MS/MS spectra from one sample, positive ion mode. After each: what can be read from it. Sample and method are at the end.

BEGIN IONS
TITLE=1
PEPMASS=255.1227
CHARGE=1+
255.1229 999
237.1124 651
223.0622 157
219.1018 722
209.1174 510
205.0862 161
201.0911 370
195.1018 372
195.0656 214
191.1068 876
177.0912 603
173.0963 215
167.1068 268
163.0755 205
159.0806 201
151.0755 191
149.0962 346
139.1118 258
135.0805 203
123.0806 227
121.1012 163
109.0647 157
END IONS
Ion C13H19O5+, likely [M+H]+ of C13H18O5; structure open. (p = 0.77). Elutes at 11.9 min.

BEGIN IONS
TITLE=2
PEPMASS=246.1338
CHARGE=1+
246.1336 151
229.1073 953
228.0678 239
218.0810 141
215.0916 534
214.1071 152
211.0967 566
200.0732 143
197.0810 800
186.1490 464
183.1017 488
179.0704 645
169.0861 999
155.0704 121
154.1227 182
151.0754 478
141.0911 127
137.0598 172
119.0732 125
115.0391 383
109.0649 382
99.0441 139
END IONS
Peaks explained: 229.1073 C11H17O5+, 197.0810 C10H13O4+, 169.0861 C9H13O3+. Ion formula C11H20NO5+; adduct and structure open. (p = 1.00). Elutes at 11.8 min.

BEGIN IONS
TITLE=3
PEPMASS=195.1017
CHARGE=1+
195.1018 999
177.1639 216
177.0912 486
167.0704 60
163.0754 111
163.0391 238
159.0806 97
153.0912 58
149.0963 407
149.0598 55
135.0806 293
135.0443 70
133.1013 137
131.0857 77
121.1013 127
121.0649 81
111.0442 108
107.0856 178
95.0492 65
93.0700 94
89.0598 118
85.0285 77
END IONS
Main product ions: 177.0912 C11H13O2+, 149.0963 C10H13O+, 135.0806 C9H11O+. Ion formula C11H15O3+; adduct and structure open. (p = 1.00). Elutes at 11.8 min.

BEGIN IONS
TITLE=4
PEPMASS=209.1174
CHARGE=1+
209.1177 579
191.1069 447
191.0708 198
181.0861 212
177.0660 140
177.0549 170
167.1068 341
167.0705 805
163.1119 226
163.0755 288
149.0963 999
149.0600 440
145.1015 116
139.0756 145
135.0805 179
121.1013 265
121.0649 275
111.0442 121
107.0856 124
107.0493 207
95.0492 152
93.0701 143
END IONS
Ion formula C12H17O3+; adduct and structure open. (p = 0.99). Elutes at 11.9 min.

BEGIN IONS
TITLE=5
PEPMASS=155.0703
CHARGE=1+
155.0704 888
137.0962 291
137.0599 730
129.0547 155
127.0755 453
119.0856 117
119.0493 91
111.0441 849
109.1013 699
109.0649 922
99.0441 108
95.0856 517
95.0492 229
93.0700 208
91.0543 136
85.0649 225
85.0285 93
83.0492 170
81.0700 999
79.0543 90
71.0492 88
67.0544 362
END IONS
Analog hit: 2-(hydroxymethyl)benzoic acid | O=C(O)c1ccccc1CO | [M+H]+ | delta +2.0157 | +H2. Ion C8H11O3+, neutral C8H10O3. Suggests two more hydrogens (a reduced form). The formula is firmer than the structure. Elutes at 11.9 min.

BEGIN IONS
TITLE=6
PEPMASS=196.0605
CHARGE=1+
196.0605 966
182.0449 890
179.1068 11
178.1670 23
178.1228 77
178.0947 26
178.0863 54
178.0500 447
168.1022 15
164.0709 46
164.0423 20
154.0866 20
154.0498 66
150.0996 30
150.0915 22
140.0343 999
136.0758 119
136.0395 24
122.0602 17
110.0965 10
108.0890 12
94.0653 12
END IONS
Ion C9H10NO4+, likely [M+H]+ of C9H9NO4; structure open. Likely class: Pyridines and derivatives. (p = 0.95). Elutes at 12.0 min.
Chance of each structure for C9H9NO4 [M+H]+: COC(=O)c1cccc(C(=O)OC)n1, p=37%; something else, p=63%

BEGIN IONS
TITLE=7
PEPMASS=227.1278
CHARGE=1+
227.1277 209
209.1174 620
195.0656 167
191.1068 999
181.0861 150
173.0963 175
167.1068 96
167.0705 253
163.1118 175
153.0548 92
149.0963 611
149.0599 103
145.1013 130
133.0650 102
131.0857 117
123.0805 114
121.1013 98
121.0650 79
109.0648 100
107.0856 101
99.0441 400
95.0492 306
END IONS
Assigned ions: 209.1174 C12H17O3+, 191.1068 C12H15O2+, 149.0963 C10H13O+, 99.0441 C5H7O2+. Ion C12H19O4+, likely [M+H]+ of C12H18O4; structure open. (p = 0.93). Elutes at 11.9 min.

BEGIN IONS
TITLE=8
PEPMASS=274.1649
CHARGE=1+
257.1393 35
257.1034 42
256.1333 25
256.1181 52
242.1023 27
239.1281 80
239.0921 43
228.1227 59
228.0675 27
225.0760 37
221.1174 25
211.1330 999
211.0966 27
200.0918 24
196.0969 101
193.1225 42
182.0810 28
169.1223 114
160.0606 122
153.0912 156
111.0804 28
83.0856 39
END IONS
Fragments: 211.1330 C12H19O3+, 169.1223 C10H17O2+, 160.0606 C6H10NO4+, 153.0912 C9H13O2+. Ion formula C13H24NO5+; adduct and structure open. (p = 0.96). Elutes at 11.9 min.

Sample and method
Source given for the study: environmental samples
Study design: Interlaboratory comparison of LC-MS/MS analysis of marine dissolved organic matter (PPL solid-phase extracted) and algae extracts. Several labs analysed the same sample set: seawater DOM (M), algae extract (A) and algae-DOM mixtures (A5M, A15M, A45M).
This injection: material: algae extract 15% in marine DOM; method: laboratory 24; extract: PPL solid-phase extraction
Project: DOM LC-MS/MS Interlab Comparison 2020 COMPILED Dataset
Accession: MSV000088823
